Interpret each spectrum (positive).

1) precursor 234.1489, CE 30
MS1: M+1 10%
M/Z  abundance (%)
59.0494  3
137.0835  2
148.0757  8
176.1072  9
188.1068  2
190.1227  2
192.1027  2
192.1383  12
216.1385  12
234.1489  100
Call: The ion is C14H20NO2+. Eluted at 618 s.
Peak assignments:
  234.1489 C14H20NO2+ precursor
  216.1385 C14H18NO+ loss of H2O
  192.1383 C12H18NO+ loss of C2H2O
  192.1027 C11H14NO2+ loss of C3H6
  190.1227 C12H16NO+ loss of C2H4O
  188.1068 C12H14NO+ loss of C2H6O
  176.1072 C11H14NO+ loss of C3H6O
  148.0757 C9H10NO+ loss of C5H10O
  137.0835 C8H11NO+•
  59.0494 C3H7O+

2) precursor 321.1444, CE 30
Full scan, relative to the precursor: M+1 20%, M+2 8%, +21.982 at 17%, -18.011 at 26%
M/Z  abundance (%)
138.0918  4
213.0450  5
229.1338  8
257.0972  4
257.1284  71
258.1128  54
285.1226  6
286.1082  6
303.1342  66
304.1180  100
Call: The ion is C16H21N2O5+. Eluted at 619 s.
Peak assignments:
  304.1180 C16H18NO5+ loss of NH3
  303.1342 C16H19N2O4+ loss of H2O
  286.1082 C16H16NO4+ loss of H2O + NH3
  285.1226 C16H17N2O3+ loss of 2 H2O
  258.1128 C15H16NO3+ loss of CH5NO2
  257.1284 C15H17N2O2+ loss of CH2O2 + H2O
  229.1338 C14H17N2O+ loss of C2H4O4
  138.0918 C8H12NO+

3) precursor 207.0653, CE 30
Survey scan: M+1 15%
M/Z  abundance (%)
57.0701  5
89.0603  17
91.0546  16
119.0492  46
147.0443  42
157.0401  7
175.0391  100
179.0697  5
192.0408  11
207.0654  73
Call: The ion is C11H11O4+. Likely class: Cinnamic acids and derivatives. Eluted at 619 s.
Peak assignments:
  207.0654 C11H11O4+ precursor
  179.0697 C10H11O3+ loss of CO
  175.0391 C10H7O3+ loss of CH4O
  147.0443 C9H7O2+ loss of C2H4O2
  119.0492 C8H7O+ loss of C3H4O3
  91.0546 C7H7+

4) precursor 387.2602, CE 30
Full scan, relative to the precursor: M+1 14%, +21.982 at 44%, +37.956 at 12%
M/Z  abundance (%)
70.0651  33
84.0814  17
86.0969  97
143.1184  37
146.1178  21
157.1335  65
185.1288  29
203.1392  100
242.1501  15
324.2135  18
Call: Ion C18H35N4O5+, likely [M+H]+ of C18H34N4O5; structure open. Likely class: Polypeptides. Eluted at 619 s.
Peak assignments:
  242.1501 C11H20N3O3+
  203.1392 C9H19N2O3+
  185.1288 C9H17N2O2+
  157.1335 C8H17N2O+
  146.1178 C7H16NO2+
  143.1184 C7H15N2O+
  86.0969 C5H12N+
  84.0814 C5H10N+
  70.0651 C4H8N+

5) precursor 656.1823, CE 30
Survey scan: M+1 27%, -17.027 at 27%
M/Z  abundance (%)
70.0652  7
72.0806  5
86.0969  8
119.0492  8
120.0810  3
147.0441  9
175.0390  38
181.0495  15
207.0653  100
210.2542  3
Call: The ion is C28H34NO17+. Likely class: Organooxygen compounds. Eluted at 621 s.
Peak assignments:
  207.0653 C11H11O4+
  181.0495 C9H9O4+
  175.0390 C10H7O3+
  147.0441 C9H7O2+
  119.0492 C8H7O+

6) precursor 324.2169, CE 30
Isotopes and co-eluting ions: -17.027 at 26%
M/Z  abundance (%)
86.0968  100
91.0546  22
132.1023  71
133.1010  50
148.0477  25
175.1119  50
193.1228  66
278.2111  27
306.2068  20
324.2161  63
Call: The ion is C18H30NO4+. Likely class: Carboxylic acids and derivatives. May be an in-source fragment of scan 4. Eluted at 622 s.
Peak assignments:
  324.2161 C18H30NO4+ precursor
  306.2068 C18H28NO3+ loss of H2O
  278.2111 C17H28NO2+ loss of CH2O2
  193.1228 C12H17O2+
  175.1119 C12H15O+
  133.1010 C10H13+
  132.1023 C6H14NO2+
  91.0546 C7H7+
  86.0968 C5H12N+

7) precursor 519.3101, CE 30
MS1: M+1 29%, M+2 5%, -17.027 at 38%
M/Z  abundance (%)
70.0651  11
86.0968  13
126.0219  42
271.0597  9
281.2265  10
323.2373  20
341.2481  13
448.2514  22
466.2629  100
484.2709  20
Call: Ion C25H47N2O7S+, likely [M+NH4]+ of C25H43NO7S; structure open. Likely class: Steroids and steroid derivatives. Eluted at 622 s.
Peak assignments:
  466.2629 C25H40NO5S+ loss of 2 H2O + NH3
  448.2514 C25H38NO4S+ loss of H9NO3
  341.2481 C23H33O2+
  281.2265 C21H29+
  126.0219 C2H8NO3S+
  86.0968 C5H12N+
  70.0651 C4H8N+
Possible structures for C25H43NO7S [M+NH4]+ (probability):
  CC(CC(=O)NCCS(=O)(=O)O)C1CCC2C3C(O)C(O)C4CC(O)CCC4(C)C3CCC12C (in silico): 15%
  CC(CC(=O)NCCS(=O)(=O)O)C1CCC2C3C(O)CC4CC(O)CCC4(C)C3CC(O)C12C: 5%
  something else: 80%

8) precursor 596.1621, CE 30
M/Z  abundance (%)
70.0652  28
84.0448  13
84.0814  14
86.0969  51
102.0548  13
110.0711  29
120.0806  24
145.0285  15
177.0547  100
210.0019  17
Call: The ion is C26H30NO15+. Eluted at 623 s.
Peak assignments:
  177.0547 C10H9O3+
  145.0285 C9H5O2+

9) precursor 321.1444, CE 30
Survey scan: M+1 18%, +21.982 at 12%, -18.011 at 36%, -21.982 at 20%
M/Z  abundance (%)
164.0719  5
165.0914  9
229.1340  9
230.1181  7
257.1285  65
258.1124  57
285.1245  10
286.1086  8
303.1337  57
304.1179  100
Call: The ion is C16H21N2O5+. Eluted at 626 s.
Peak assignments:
  304.1179 C16H18NO5+ loss of NH3
  303.1337 C16H19N2O4+ loss of H2O
  286.1086 C16H16NO4+ loss of H2O + NH3
  285.1245 C16H17N2O3+ loss of 2 H2O
  258.1124 C15H16NO3+ loss of CH5NO2
  257.1285 C15H17N2O2+ loss of CH2O2 + H2O
  230.1181 C14H16NO2+ loss of C2H5NO3
  229.1340 C14H17N2O+ loss of C2H4O4
  165.0914 C10H13O2+

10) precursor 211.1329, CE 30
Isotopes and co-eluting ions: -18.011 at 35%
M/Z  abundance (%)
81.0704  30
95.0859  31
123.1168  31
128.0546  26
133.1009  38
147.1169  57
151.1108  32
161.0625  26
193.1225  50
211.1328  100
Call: The ion is C12H19O3+. Eluted at 628 s.
Peak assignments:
  211.1328 C12H19O3+ precursor
  193.1225 C12H17O2+ loss of H2O
  147.1169 C11H15+ loss of CH2O2 + H2O
  133.1009 C10H13+ loss of C2H6O3
  123.1168 C9H15+ loss of C3H4O3
  95.0859 C7H11+
  81.0704 C6H9+

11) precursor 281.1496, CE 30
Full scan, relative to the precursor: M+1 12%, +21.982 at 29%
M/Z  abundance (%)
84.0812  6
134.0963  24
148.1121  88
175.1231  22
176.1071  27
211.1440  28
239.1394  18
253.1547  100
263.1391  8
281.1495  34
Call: Ion C14H21N2O4+, likely [M+H]+ of C14H20N2O4; structure open. Eluted at 628 s.
Peak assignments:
  281.1495 C14H21N2O4+ precursor
  263.1391 C14H19N2O3+ loss of H2O
  253.1547 C13H21N2O3+ loss of CO
  239.1394 C12H19N2O3+ loss of C2H2O
  211.1440 C11H19N2O2+ loss of C3H2O2
  176.1071 C11H14NO+
  175.1231 C11H15N2+
  148.1121 C10H14N+
  134.0963 C9H12N+
  84.0812 C5H10N+
Possible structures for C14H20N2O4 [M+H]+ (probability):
  CC(=O)NC(CCCCn1c(C)ccc1C=O)C(=O)O (in silico): 17%
  something else: 83%

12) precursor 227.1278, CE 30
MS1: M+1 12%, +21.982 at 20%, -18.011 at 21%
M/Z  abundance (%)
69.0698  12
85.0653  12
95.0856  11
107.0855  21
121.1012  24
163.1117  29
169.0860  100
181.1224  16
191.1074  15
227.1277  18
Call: The ion is C12H19O4+. Eluted at 628 s.
Peak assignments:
  227.1277 C12H19O4+ precursor
  191.1074 C12H15O2+ loss of 2 H2O
  181.1224 C11H17O2+ loss of CH2O2
  169.0860 C9H13O3+ loss of C3H6O
  163.1117 C11H15O+ loss of CH2O2 + H2O
  121.1012 C9H13+
  107.0855 C8H11+
  95.0856 C7H11+
  85.0653 C5H9O+
  69.0698 C5H9+

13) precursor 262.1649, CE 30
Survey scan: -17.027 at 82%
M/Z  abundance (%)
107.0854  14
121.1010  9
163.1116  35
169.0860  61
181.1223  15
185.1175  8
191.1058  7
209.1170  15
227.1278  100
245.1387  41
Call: The ion is C12H24NO5+. Eluted at 628 s.
Peak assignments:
  245.1387 C12H21O5+ loss of NH3
  227.1278 C12H19O4+ loss of H2O + NH3
  209.1170 C12H17O3+ loss of 2 H2O + NH3
  185.1175 C10H17O3+ loss of C2H7NO2
  181.1223 C11H17O2+ loss of CH7NO3
  169.0860 C9H13O3+ loss of C3H11NO2
  163.1116 C11H15O+ loss of CH9NO4
  121.1010 C9H13+
  107.0854 C8H11+

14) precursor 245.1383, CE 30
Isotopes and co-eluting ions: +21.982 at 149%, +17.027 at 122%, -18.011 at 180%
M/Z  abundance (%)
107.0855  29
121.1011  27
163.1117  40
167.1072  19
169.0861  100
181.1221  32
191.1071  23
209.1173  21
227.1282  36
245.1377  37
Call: The ion is C12H21O5+. Eluted at 629 s.
Peak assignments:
  245.1377 C12H21O5+ precursor
  227.1282 C12H19O4+ loss of H2O
  209.1173 C12H17O3+ loss of 2 H2O
  191.1071 C12H15O2+ loss of 3 H2O
  181.1221 C11H17O2+ loss of CH2O2 + H2O
  169.0861 C9H13O3+ loss of C3H8O2
  167.1072 C10H15O2+ loss of C2H6O3
  163.1117 C11H15O+ loss of CH6O4
  121.1011 C9H13+
  107.0855 C8H11+

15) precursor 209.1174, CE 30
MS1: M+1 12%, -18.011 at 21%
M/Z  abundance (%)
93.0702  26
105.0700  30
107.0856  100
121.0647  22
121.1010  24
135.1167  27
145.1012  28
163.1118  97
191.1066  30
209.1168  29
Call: The ion is C12H17O3+. May be an in-source fragment of scan 14. Eluted at 630 s.
Peak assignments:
  209.1168 C12H17O3+ precursor
  191.1066 C12H15O2+ loss of H2O
  163.1118 C11H15O+ loss of CH2O2
  145.1012 C11H13+ loss of CH2O2 + H2O
  135.1167 C10H15+ loss of C2H2O3
  121.1010 C9H13+ loss of C3H4O3
  121.0647 C8H9O+ loss of C4H8O2
  107.0856 C8H11+
  105.0700 C8H9+
  93.0702 C7H9+

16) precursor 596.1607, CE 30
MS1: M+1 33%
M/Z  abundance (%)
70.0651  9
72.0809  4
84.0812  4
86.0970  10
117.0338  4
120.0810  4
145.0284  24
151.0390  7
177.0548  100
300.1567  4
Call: The ion is C26H30NO15+. Eluted at 631 s.
Peak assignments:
  177.0548 C10H9O3+
  151.0390 C8H7O3+
  145.0284 C9H5O2+

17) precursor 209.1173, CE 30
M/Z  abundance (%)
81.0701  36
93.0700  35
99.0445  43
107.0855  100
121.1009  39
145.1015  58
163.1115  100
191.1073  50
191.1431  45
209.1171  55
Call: The ion is C12H17O3+. Eluted at 635 s.
Peak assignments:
  209.1171 C12H17O3+ precursor
  191.1073 C12H15O2+ loss of H2O
  163.1115 C11H15O+ loss of CH2O2
  145.1015 C11H13+ loss of CH2O2 + H2O
  121.1009 C9H13+ loss of C3H4O3
  107.0855 C8H11+
  99.0445 C5H7O2+
  93.0700 C7H9+
  81.0701 C6H9+

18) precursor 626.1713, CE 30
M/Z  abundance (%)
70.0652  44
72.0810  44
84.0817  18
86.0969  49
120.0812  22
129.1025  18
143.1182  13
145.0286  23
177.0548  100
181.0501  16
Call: The ion is C27H32NO16+. Eluted at 635 s.
Peak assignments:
  181.0501 C9H9O4+
  177.0548 C10H9O3+
  145.0286 C9H5O2+

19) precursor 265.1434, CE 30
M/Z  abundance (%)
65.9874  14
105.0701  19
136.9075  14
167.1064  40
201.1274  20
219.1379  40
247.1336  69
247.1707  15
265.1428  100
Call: The ion is C15H21O4+. Eluted at 636 s.
Peak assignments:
  265.1428 C15H21O4+ precursor
  247.1336 C15H19O3+ loss of H2O
  219.1379 C14H19O2+ loss of CH2O2
  201.1274 C14H17O+ loss of CH2O2 + H2O
  167.1064 C10H15O2+ loss of C5H6O2
  105.0701 C8H9+

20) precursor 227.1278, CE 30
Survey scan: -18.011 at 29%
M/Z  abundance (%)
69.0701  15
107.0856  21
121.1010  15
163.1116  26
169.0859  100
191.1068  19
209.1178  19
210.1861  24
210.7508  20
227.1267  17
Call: The ion is C12H19O4+. Eluted at 637 s.
Peak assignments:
  227.1267 C12H19O4+ precursor
  209.1178 C12H17O3+ loss of H2O
  191.1068 C12H15O2+ loss of 2 H2O
  169.0859 C9H13O3+ loss of C3H6O
  163.1116 C11H15O+ loss of CH2O2 + H2O
  121.1010 C9H13+
  107.0856 C8H11+
  69.0701 C5H9+

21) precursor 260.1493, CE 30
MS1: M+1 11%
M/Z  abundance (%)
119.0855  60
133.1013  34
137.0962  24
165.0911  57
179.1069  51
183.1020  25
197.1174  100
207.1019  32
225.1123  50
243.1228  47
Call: The ion is C12H22NO5+. Eluted at 637 s.
Peak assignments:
  243.1228 C12H19O5+ loss of NH3
  225.1123 C12H17O4+ loss of H2O + NH3
  207.1019 C12H15O3+ loss of 2 H2O + NH3
  197.1174 C11H17O3+ loss of CH5NO2
  183.1020 C10H15O3+ loss of C2H7NO2
  179.1069 C11H15O2+ loss of CH7NO3
  165.0911 C10H13O2+ loss of C2H9NO3
  137.0962 C9H13O+
  133.1013 C10H13+
  119.0855 C9H11+

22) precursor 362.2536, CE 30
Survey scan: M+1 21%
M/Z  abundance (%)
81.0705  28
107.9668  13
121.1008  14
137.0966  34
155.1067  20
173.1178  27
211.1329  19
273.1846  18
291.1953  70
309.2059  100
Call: Ion C18H36NO6+, likely [M+NH4]+ of C18H32O6; structure open. Eluted at 642 s.
Peak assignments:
  309.2059 C18H29O4+ loss of 2 H2O + NH3
  291.1953 C18H27O3+ loss of H9NO3
  273.1846 C18H25O2+ loss of H11NO4
  173.1178 C9H17O3+
  155.1067 C9H15O2+
  137.0966 C9H13O+
  121.1008 C9H13+
  81.0705 C6H9+

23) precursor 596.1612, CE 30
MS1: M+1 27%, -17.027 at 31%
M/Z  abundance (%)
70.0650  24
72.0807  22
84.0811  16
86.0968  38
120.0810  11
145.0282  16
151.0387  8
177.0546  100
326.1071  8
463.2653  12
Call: The ion is C26H30NO15+. Eluted at 643 s.
Peak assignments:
  177.0546 C10H9O3+
  151.0387 C8H7O3+
  145.0282 C9H5O2+

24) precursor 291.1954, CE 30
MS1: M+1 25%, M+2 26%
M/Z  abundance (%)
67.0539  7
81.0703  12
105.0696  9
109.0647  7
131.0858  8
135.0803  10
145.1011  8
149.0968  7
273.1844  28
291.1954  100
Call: The ion is C18H27O3+. Eluted at 645 s.
Peak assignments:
  291.1954 C18H27O3+ precursor
  273.1844 C18H25O2+ loss of H2O
  149.0968 C10H13O+
  145.1011 C11H13+
  135.0803 C9H11O+
  131.0858 C10H11+
  109.0647 C7H9O+
  105.0696 C8H9+
  81.0703 C6H9+
  67.0539 C5H7+

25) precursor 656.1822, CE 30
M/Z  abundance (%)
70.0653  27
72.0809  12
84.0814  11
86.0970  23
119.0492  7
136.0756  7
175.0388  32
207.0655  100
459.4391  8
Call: Tentative composition C28H34NO17+. Eluted at 646 s.
Peak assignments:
  207.0655 C11H11O4+
  175.0388 C10H7O3+
  119.0492 C8H7O+

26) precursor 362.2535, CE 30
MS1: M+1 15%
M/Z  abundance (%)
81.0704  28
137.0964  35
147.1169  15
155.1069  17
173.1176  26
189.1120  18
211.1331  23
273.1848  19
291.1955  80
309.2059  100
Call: Ion C18H36NO6+, likely [M+NH4]+ of C18H32O6; structure open. Eluted at 647 s.
Peak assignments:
  309.2059 C18H29O4+ loss of 2 H2O + NH3
  291.1955 C18H27O3+ loss of H9NO3
  273.1848 C18H25O2+ loss of H11NO4
  189.1120 C9H17O4+
  173.1176 C9H17O3+
  155.1069 C9H15O2+
  147.1169 C11H15+
  137.0964 C9H13O+
  81.0704 C6H9+

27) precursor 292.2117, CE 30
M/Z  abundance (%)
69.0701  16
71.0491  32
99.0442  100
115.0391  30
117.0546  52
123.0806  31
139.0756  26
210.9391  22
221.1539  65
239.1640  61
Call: The ion is C14H30NO5+. Eluted at 647 s.
Peak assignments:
  239.1640 C14H23O3+ loss of 2 H2O + NH3
  221.1539 C14H21O2+ loss of H9NO3
  139.0756 C8H11O2+
  123.0806 C8H11O+
  117.0546 C5H9O3+
  115.0391 C5H7O3+
  99.0442 C5H7O2+
  71.0491 C4H7O+
  69.0701 C5H9+

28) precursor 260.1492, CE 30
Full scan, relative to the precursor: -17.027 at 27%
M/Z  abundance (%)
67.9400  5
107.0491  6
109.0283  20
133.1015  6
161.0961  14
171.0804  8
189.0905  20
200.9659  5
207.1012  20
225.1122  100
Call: The ion is C12H22NO5+. Eluted at 648 s.
Peak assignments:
  225.1122 C12H17O4+ loss of H2O + NH3
  207.1012 C12H15O3+ loss of 2 H2O + NH3
  189.0905 C12H13O2+ loss of H9NO3
  171.0804 C12H11O+ loss of H11NO4
  161.0961 C11H13O+ loss of CH9NO4
  133.1015 C10H13+
  109.0283 C6H5O2+
  107.0491 C7H7O+

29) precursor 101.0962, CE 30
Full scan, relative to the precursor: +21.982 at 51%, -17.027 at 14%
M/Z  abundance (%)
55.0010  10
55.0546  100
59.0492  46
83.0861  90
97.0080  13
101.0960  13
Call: Ion C6H13O+, likely [M+H]+ of C6H12O; structure open. Eluted at 651 s.
Peak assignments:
  101.0960 C6H13O+ precursor
  83.0861 C6H11+ loss of H2O
  59.0492 C3H7O+ loss of C3H6
  55.0546 C4H7+ loss of C2H6O

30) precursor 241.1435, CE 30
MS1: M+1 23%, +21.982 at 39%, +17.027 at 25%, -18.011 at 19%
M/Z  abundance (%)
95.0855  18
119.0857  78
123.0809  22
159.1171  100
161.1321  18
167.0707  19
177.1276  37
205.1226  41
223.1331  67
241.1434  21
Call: Ion C13H21O4+, likely [M+H]+ of C13H20O4; structure open. Eluted at 651 s.
Peak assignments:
  241.1434 C13H21O4+ precursor
  223.1331 C13H19O3+ loss of H2O
  205.1226 C13H17O2+ loss of 2 H2O
  177.1276 C12H17O+ loss of CH2O2 + H2O
  167.0707 C9H11O3+ loss of C4H10O
  161.1321 C12H17+ loss of CH4O4
  159.1171 C12H15+ loss of CH6O4
  123.0809 C8H11O+
  119.0857 C9H11+
  95.0855 C7H11+

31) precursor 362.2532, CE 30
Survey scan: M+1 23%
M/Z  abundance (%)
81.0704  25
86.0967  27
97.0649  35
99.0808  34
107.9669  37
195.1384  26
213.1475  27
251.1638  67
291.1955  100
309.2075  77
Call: The ion is C18H36NO6+. Eluted at 652 s.
Peak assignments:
  291.1955 C18H27O3+ loss of H9NO3
  251.1638 C15H23O3+
  195.1384 C12H19O2+
  99.0808 C6H11O+
  97.0649 C6H9O+
  81.0704 C6H9+

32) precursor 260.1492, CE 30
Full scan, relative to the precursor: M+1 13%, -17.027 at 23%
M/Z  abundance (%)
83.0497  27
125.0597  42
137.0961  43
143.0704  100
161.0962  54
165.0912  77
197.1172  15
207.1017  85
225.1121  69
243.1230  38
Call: The ion is C12H22NO5+. Eluted at 654 s.
Peak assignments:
  243.1230 C12H19O5+ loss of NH3
  225.1121 C12H17O4+ loss of H2O + NH3
  207.1017 C12H15O3+ loss of 2 H2O + NH3
  197.1172 C11H17O3+ loss of CH5NO2
  165.0912 C10H13O2+ loss of C2H9NO3
  161.0962 C11H13O+ loss of CH9NO4
  143.0704 C7H11O3+
  137.0961 C9H13O+
  125.0597 C7H9O2+
  83.0497 C5H7O+

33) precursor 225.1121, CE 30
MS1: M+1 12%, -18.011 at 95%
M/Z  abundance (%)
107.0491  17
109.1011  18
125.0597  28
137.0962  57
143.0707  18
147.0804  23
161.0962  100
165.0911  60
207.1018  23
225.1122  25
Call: The ion is C12H17O4+. May be an in-source fragment of scan 32. Eluted at 655 s.
Peak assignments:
  225.1122 C12H17O4+ precursor
  207.1018 C12H15O3+ loss of H2O
  165.0911 C10H13O2+ loss of C2H4O2
  161.0962 C11H13O+ loss of CH2O2 + H2O
  147.0804 C10H11O+ loss of C2H6O3
  143.0707 C7H11O3+ loss of C5H6O
  137.0962 C9H13O+ loss of C3H4O3
  125.0597 C7H9O2+
  109.1011 C8H13+
  107.0491 C7H7O+

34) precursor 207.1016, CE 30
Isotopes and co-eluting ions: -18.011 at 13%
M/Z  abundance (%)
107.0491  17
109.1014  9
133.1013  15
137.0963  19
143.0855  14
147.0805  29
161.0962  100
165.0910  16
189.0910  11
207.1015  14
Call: The ion is C12H15O3+. May be an in-source fragment of scan 32. Eluted at 655 s.
Peak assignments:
  207.1015 C12H15O3+ precursor
  189.0910 C12H13O2+ loss of H2O
  165.0910 C10H13O2+ loss of C2H2O
  161.0962 C11H13O+ loss of CH2O2
  147.0805 C10H11O+ loss of C2H4O2
  143.0855 C11H11+ loss of CH2O2 + H2O
  137.0963 C9H13O+ loss of C3H2O2
  133.1013 C10H13+ loss of C2H2O3
  109.1014 C8H13+ loss of C4H2O3
  107.0491 C7H7O+

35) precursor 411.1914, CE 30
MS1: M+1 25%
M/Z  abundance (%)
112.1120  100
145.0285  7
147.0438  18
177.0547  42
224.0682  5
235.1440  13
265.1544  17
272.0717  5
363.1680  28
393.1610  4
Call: Ion C23H27N2O5+, likely [M+H]+ of C23H26N2O5; structure open. Likely class: Cinnamic acids and derivatives. Eluted at 655 s.
Peak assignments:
  265.1544 C14H21N2O3+
  235.1440 C13H19N2O2+
  177.0547 C10H9O3+
  147.0438 C9H7O2+
  145.0285 C9H5O2+
  112.1120 C7H14N+
Possible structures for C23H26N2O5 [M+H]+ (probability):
  COc1cc(C=CC(=O)NCCCCNC(=O)C=Cc2ccc(O)cc2)ccc1O: 48%
  Coumaroyl feruloylputrescine, COc1cc(C=CC(=O)N(CCCCN)C(=O)C=Cc2ccc(O)cc2)ccc1O: 4%
  something else: 48%

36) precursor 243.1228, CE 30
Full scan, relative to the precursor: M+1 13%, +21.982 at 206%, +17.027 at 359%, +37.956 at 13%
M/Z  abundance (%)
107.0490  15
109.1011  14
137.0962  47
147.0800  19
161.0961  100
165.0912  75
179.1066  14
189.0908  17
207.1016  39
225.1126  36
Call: The ion is C12H19O5+. Eluted at 656 s.
Peak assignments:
  225.1126 C12H17O4+ loss of H2O
  207.1016 C12H15O3+ loss of 2 H2O
  189.0908 C12H13O2+ loss of 3 H2O
  179.1066 C11H15O2+ loss of CH2O2 + H2O
  165.0912 C10H13O2+ loss of C2H6O3
  161.0961 C11H13O+ loss of CH6O4
  147.0800 C10H11O+ loss of C2H8O4
  137.0962 C9H13O+
  109.1011 C8H13+
  107.0490 C7H7O+

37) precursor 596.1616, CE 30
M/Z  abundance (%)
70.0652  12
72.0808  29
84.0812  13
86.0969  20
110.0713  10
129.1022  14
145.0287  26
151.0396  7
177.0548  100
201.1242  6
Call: The ion is C26H30NO15+. Eluted at 658 s.
Peak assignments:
  177.0548 C10H9O3+
  151.0396 C8H7O3+
  145.0287 C9H5O2+

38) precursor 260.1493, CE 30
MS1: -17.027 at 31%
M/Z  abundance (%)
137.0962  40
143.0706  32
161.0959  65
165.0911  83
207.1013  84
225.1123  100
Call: The ion is C12H22NO5+. Eluted at 660 s.
Peak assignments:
  225.1123 C12H17O4+ loss of H2O + NH3
  207.1013 C12H15O3+ loss of 2 H2O + NH3
  165.0911 C10H13O2+ loss of C2H9NO3
  161.0959 C11H13O+ loss of CH9NO4
  143.0706 C7H11O3+
  137.0962 C9H13O+

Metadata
MS platform: Thermo Q Exactive Orbitrap
Preparation in this study: Intestinal contents lysed in acetonitrile/methanol/ammonium bicarbonate, proteins precipitated with methanol, dried and reconstituted; RPLC positive mode on Hypersil Gold C18, Q Exactive HF Orbitrap, 30 min gradient.
Run type: pooled QC
Sample: material: Feces; chromatography: Reversed phase; Thermo Hypersil GOLD aQ (100 x 2.1mm,1.9um)
Data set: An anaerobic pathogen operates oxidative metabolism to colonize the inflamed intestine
